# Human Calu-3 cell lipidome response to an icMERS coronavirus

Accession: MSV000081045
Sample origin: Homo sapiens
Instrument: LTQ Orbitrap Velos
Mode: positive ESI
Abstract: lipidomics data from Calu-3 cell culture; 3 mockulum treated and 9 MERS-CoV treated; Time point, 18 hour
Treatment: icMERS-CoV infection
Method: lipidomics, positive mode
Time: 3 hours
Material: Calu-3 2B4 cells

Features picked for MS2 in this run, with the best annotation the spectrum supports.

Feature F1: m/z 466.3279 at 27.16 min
294.3156 <999> C20H40N+
312.3262 <401> C20H42NO+
392.2925 <119> C20H43NO4P+ (C3H6O2 lost)
448.3184 <197> C23H47NO5P+ (H2O lost)
466.3290 <207> precursor
ID: C23H49NO6P+; most likely C23H48NO6P as [M+H]+. No structure assigned. Class: Glycerophospholipids. (p = 0.98)

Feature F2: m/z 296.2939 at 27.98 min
95.0854 <85> C7H11+
97.1011 <124> C7H13+
100.0756 <53> C5H10NO+
109.1012 <77> C8H13+
111.1169 <95> C8H15+
114.0914 <102> C6H12NO+
121.1013 <63> C9H13+
123.1169 <52> C9H15+
128.1071 <91> C7H14NO+
135.1170 <109> C10H15+
142.1229 <71> C8H16NO+
149.1328 <98> C11H17+
156.1386 <54> C9H18NO+
163.1484 <67>
177.1641 <52>
261.2580 <341> C19H33+ (H2O + NH3 lost)
279.2686 <326> C19H35O+ (NH3 lost)
296.2951 <999> precursor
ID: Composition C19H38NO+; not identified further. Class: Fatty Acyls. (p = 1.00)

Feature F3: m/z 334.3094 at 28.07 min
95.0854 <328> C7H11+
97.1012 <52> C7H13+
98.0599 <71> C5H8NO+
107.0854 <64> C8H11+
109.1011 <313> C8H13+
121.1012 <134> C9H13+
123.1168 <244> C9H15+
133.1015 <55> C10H13+
135.1169 <145> C10H15+
137.1325 <126> C10H17+
147.1171 <54> C11H15+
149.1324 <103> C11H17+
151.1483 <51> C11H19+
163.1485 <61> C12H19+
289.2900 <54> C21H37+ (CH3NO lost)
299.2734 <130> C22H35+ (H2O + NH3 lost)
317.2839 <790> C22H37O+ (NH3 lost)
334.3107 <999> precursor
ID: Composition C22H40NO+; not identified further. (p = 1.00)

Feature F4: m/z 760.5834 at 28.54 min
184.0147 <999>
184.9868 <187> C6H4NO4P+•
676.3443 <69>
677.4208 <60>
688.4333 <45>
743.6735 <120>
ID: Composition C42H83NO8P+; not identified further. Class: Glycerophospholipids. (p = 0.91)

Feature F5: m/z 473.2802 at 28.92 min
263.0469 <104> C13H12O4P+
305.0940 <412> C16H18O4P+
307.1098 <61> C16H20O4P+
319.1094 <108> C17H20O4P+
361.1566 <999> C20H26O4P+
363.1722 <62> C20H28O4P+
417.2193 <597> C24H34O4P+ (C4H8 lost)
ID: C28H42O4P+; most likely C28H41O4P as [M+H]+. No structure assigned. (p = 0.91).
Possible structures for C28H41O4P [M+H]+ (probability): 0.49 CC(C)(C)c1cc2c(c(C(C)(C)C)c1)OP(=O)(O)Oc1c-2cc(C(C)(C)C)cc1C(C)(C)C; 0.03 CCCc1cc2c(c(C(C)(C)C)c1)OP(=O)(O)Oc1c(cc(CCC)cc1C(C)(C)C)CC2; 0.48 other

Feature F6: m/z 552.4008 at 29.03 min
104.1069 <429> C5H14NO+
184.0734 <999> C5H15NO4P+
534.3922 <108> C28H57NO6P+ (H2O lost)
552.4020 <249> precursor
ID: Lipid: LPC 20:0 (C28H58NO7P, [M+H]+). Branching and the place of the chain on the backbone are not determined.

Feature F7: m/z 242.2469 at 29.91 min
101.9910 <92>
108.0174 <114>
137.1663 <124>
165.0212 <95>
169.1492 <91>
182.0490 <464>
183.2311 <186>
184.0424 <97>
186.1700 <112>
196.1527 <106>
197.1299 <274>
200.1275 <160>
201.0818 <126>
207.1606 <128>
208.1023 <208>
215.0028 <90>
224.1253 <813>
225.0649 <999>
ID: Unknown.

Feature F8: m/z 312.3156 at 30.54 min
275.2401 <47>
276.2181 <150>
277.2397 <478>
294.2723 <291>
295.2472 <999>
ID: No annotation.

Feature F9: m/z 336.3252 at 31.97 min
95.0854 <151> C7H11+
97.1010 <116> C7H13+
109.1011 <164> C8H13+
111.1168 <73> C8H15+
114.0913 <79> C6H12NO+
121.1012 <85> C9H13+
123.1168 <123> C9H15+
128.1070 <75> C7H14NO+
135.1169 <105> C10H15+
137.1326 <84> C10H17+
142.1228 <66> C8H16NO+
149.1326 <82> C11H17+
170.1543 <68> C10H20NO+
184.1698 <69> C11H22NO+
240.2324 <68> C15H30NO+ (C7H12 lost)
301.2892 <529> C22H37+ (H2O + NH3 lost)
319.2996 <999> C22H39O+ (NH3 lost)
336.3262 <959> precursor
ID: Composition C22H42NO+; not identified further. (p = 0.99)

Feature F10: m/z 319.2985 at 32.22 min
95.0853 <138> C7H11+
97.1009 <19> C7H13+
109.1011 <131> C8H13+
121.1012 <47> C9H13+
123.1168 <94> C9H15+
135.1170 <37> C10H15+
137.1325 <61> C10H17+
149.1325 <25> C11H17+
151.1483 <35> C11H19+
161.1328 <17> C12H17+
163.1482 <17> C12H19+
165.1641 <26> C12H21+
179.1794 <15> C13H23+
235.2057 <19> C16H27O+ (C6H12 lost)
249.2214 <20>
263.2366 <21> C18H31O+ (C4H8 lost)
301.2892 <124> C22H37+ (H2O lost)
319.2994 <999> precursor
ID: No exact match. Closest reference: FA 18:2 ([M+H-H2O]+ 263.2369), shifted by +56.0626 (+C4H8). That gives C22H39O+. Suggests C4H8 more (longer chain). Treat the relationship as a lead only.

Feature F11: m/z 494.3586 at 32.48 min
322.3468 <999> C22H44N+
340.3574 <339> C22H46NO+
420.3235 <112> C22H47NO4P+ (C3H6O2 lost)
476.3497 <130> C25H51NO5P+ (H2O lost)
494.3603 <114> precursor
ID: [M+H]+ of LPE O-20:1, C25H52NO6P. (p = 0.91)

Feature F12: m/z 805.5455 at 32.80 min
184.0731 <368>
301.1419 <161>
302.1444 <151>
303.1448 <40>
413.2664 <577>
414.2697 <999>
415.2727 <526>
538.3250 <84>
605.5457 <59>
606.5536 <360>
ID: No confident match or formula.

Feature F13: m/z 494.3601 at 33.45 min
155.0107 <45> C3H8O5P+
322.3471 <999> C22H44N+
340.3578 <418> C22H46NO+
420.3242 <132> C22H47NO4P+ (C3H6O2 lost)
476.3502 <202> C25H51NO5P+ (H2O lost)
494.3610 <217> precursor
ID: [M+H]+ of LPE O-20:1, C25H52NO6P. (p = 0.91)

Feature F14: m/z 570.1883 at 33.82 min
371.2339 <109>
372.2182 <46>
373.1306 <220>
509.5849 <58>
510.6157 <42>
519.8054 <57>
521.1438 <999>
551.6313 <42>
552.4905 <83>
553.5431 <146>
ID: Unknown.

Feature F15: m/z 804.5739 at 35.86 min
95.0854 <75> C7H11+
102.0544 <65> C4H8NO2+
184.0732 <999> C5H15NO4P+
201.1116 <125> C10H17O4+
217.1941 <41>
265.2529 <60> C18H33O+
283.0170 <48>
339.2906 <51> C21H39O3+
341.3045 <53> C21H41O3+
401.2173 <47>
435.6702 <40>
605.5504 <925> C39H73O4+
ID: C43H83NO10P+; most likely C43H82NO10P as [M+H]+. No structure assigned. Class: Glycerophospholipids. (p = 0.94).
Possible structures for C43H82NO10P [M+H]+ (probability): 0.30 CCCCCCCCC=CCCCCCCCC(=O)OC(COC(=O)CCCCCCCCCCCCCCCCC)COP(=O)(O)OCCNCC(=O)O; 0.11 PT(18:0/18:1(9Z)), CCCCCCCCC=CCCCCCCCC(=O)OC(COC(=O)CCCCCCCCCCCCCCCCC)COP(=O)(O)OC(C)C(N)C(=O)O; 0.03 CCCCCCCCC=CCCCCCCCC(=O)OC(COC(=O)CCCCCCCCCCCCCCCCC)COP(=O)(O)OCC(NC)C(=O)O; 0.56 other

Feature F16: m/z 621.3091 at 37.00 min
159.0808 <67> C11H11O+
193.0418 <57>
213.1643 <78> C16H21+
215.1435 <207> C15H19O+
223.0523 <290> C11H12O3P+
241.1955 <38> C18H25+
243.1748 <70> C17H23O+
271.2062 <378> C19H27O+
279.1147 <402> C15H20O3P+
297.1254 <38> C15H22O4P+
335.1776 <254> C19H28O3P+
377.0920 <46> C15H23O7P2+
397.0609 <54> C17H19O7P2+
433.1547 <270> C19H31O7P2+
453.1232 <373> C21H27O7P2+
509.1858 <793> C25H35O7P2+
565.2490 <91> C29H43O7P2+ (C4H8 lost)
621.3109 <999> precursor
ID: C33H51O7P2+; most likely C33H50O7P2 as [M+H]+. No structure assigned. Class: Benzene and substituted derivatives. (p = 0.96).
Possible structures for C33H50O7P2 [M+H]+ (probability): 0.30 CC(C)(C)c1ccc(OP2OCC3(CO2)COP(=O)(Oc2ccc(C(C)(C)C)cc2C(C)(C)C)OC3)c(C(C)(C)C)c1; 0.04 CC(C)(C)c1ccc(OP2(=O)OCC3(CO2)COP(=O)(c2ccc(C(C)(C)C)cc2C(C)(C)C)OC3)c(C(C)(C)C)c1 (in silico); 0.66 other

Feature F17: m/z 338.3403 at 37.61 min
95.0854 <106>
97.1010 <166> C7H13+
100.0756 <61>
109.1012 <102> C8H13+
111.1168 <126> C8H15+
114.0914 <116> C6H12NO+
121.1013 <89> C9H13+
123.1169 <76> C9H15+
128.1071 <106> C7H14NO+
135.1170 <136> C10H15+
142.1229 <84> C8H16NO+
149.1327 <124> C11H17+
156.1385 <69> C9H18NO+
163.1483 <81> C12H19+
170.1541 <60> C10H20NO+
303.3050 <363> C22H39+ (H2O + NH3 lost)
321.3156 <397> C22H41O+ (NH3 lost)
338.3420 <999> precursor
ID: C22H43NO, seen as [M+H]+: FA 22:1 amide.

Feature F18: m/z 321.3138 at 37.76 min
95.0854 <159> C7H11+
97.0647 <31> C6H9O+
97.1011 <181> C7H13+
107.0855 <24> C8H11+
109.1012 <143> C8H13+
111.0805 <40> C7H11O+
111.1169 <115> C8H15+
121.1013 <76> C9H13+
123.1169 <97> C9H15+
125.1326 <37> C9H17+
135.1170 <93> C10H15+
137.1327 <50> C10H17+
149.1327 <73> C11H17+
151.1483 <26> C11H19+
163.1484 <41> C12H19+
223.0521 <56>
303.3050 <259> C22H39+ (H2O lost)
321.3155 <999> precursor
ID: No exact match. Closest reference: Lactobacillic acid, CCCCCCC1CC1CCCCCCCCCC(=O)O ([M+H-H2O]+ 279.2682), shifted by +42.0470 (+C3H6). That gives C22H41O+.

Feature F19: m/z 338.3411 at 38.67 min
95.0853 <77>
97.1010 <127> C7H13+
100.0755 <55>
109.1011 <71> C8H13+
111.1167 <100> C8H15+
114.0913 <98> C6H12NO+
121.1013 <66> C9H13+
123.1168 <54> C9H15+
128.1070 <80> C7H14NO+
135.1169 <98> C10H15+
142.1228 <63> C8H16NO+
149.1326 <97> C11H17+
156.1385 <55> C9H18NO+
163.1484 <64> C12H19+
170.1541 <49> C10H20NO+
303.3047 <286> C22H39+ (H2O + NH3 lost)
321.3154 <311> C22H41O+ (NH3 lost)
338.3418 <999> precursor
ID: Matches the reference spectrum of FA 22:1 amide: C22H43NO, ion [M+H]+. Double-bond position and branching are not determined. Belongs to fatty acid amide.

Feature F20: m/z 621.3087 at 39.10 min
147.1172 <29> C11H15+
159.0807 <63> C11H11O+
193.0415 <50>
213.1641 <68> C16H21+
215.1433 <172> C15H19O+
223.0521 <227> C11H12O3P+
243.1747 <61> C17H23O+
271.2061 <351> C19H27O+
279.1146 <342> C15H20O3P+
297.1253 <30> C15H22O4P+
335.1773 <220> C19H28O3P+
377.0919 <38> C15H23O7P2+
397.0603 <35> C17H19O7P2+
433.1542 <253> C19H31O7P2+
453.1227 <296> C21H27O7P2+
509.1853 <640> C25H35O7P2+
565.2484 <75> C29H43O7P2+ (C4H8 lost)
621.3102 <999> precursor
ID: C33H51O7P2+; most likely C33H50O7P2 as [M+H]+. No structure assigned. Class: Benzene and substituted derivatives. (p = 0.96).
Possible structures for C33H50O7P2 [M+H]+ (probability): 0.30 CC(C)(C)c1ccc(OP2OCC3(CO2)COP(=O)(Oc2ccc(C(C)(C)C)cc2C(C)(C)C)OC3)c(C(C)(C)C)c1; 0.04 CC(C)(C)c1ccc(OP2(=O)OCC3(CO2)COP(=O)(c2ccc(C(C)(C)C)cc2C(C)(C)C)OC3)c(C(C)(C)C)c1 (in silico); 0.66 other

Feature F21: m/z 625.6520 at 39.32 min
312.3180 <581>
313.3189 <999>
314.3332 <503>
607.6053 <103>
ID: No annotation.

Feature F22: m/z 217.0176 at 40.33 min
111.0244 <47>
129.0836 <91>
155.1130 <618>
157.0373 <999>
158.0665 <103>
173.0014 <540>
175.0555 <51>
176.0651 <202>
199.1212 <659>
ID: Unassigned.

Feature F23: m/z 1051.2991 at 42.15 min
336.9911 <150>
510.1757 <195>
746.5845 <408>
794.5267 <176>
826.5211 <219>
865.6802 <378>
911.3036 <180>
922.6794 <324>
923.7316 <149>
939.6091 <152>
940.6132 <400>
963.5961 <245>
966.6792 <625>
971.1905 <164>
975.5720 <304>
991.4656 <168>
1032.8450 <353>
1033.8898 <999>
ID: No confident match or formula.

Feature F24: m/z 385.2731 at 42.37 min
91.0539 <391> C7H7+
93.0696 <439> C7H9+
95.0854 <242> C7H11+
105.0698 <311> C8H9+
107.0854 <257> C8H11+
109.1011 <94> C8H13+
117.0701 <210> C9H9+
119.0854 <320> C9H11+
121.1011 <197> C9H13+
129.0699 <92> C10H9+
131.0855 <378> C10H11+
133.1013 <283> C10H13+
135.1166 <86> C10H15+
143.0851 <84> C11H11+
145.1012 <214> C11H13+
147.1170 <121> C11H15+
159.1170 <176> C12H15+
385.2728 <999> precursor
ID: Composition C25H37O3+; not identified further. (p = 1.00)

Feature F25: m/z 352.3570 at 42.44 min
95.0853 <22> C7H11+
97.1010 <45> C7H13+
109.1010 <28> C8H13+
111.1168 <38> C8H15+
114.0914 <32> C6H12NO+
123.1168 <29> C9H15+
128.1071 <34> C7H14NO+
135.1171 <35> C10H15+
142.1227 <22> C8H16NO+
149.1326 <28> C11H17+
163.1479 <22> C12H19+
170.1540 <23> C10H20NO+
198.1853 <22> C12H24NO+
212.2008 <23> C13H26NO+
226.2163 <21> C14H28NO+
317.3203 <139> C23H41+ (H2O + NH3 lost)
335.3308 <196> C23H43O+ (NH3 lost)
352.3576 <999> precursor
ID: C23H46NO+; most likely C23H45NO as [M+H]+. No structure assigned. Class: Fatty Acyls. (p = 0.97)

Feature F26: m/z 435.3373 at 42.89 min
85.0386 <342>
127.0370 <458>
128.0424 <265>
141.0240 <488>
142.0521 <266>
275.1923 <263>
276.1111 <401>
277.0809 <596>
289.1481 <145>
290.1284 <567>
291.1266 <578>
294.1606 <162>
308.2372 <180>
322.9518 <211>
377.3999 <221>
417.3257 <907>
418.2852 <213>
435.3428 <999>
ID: Unassigned.

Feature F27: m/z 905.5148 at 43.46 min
265.0087 <42> C6H11NaO8P+
283.0188 <999> C6H13NaO9P+
623.5028 <167>
645.4855 <186>
ID: [M+Na]+ of PI 38:6, C47H79O13P. (p = 0.98)

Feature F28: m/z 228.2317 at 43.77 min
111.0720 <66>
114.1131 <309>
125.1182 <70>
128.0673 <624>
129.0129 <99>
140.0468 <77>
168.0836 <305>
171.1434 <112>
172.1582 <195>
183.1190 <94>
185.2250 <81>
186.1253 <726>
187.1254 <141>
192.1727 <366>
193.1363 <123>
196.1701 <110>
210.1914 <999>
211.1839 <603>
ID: Unassigned.

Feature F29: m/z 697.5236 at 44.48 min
146.9820 <123> C2H5NaO4P+
514.4598 <999> C32H61NNaO2+
638.4525 <439> C34H66NNaO6P+ (C3H9N lost)
ID: [M+Na]+ of SM 32:1;O2, C37H75N2O6P. (p = 0.97)
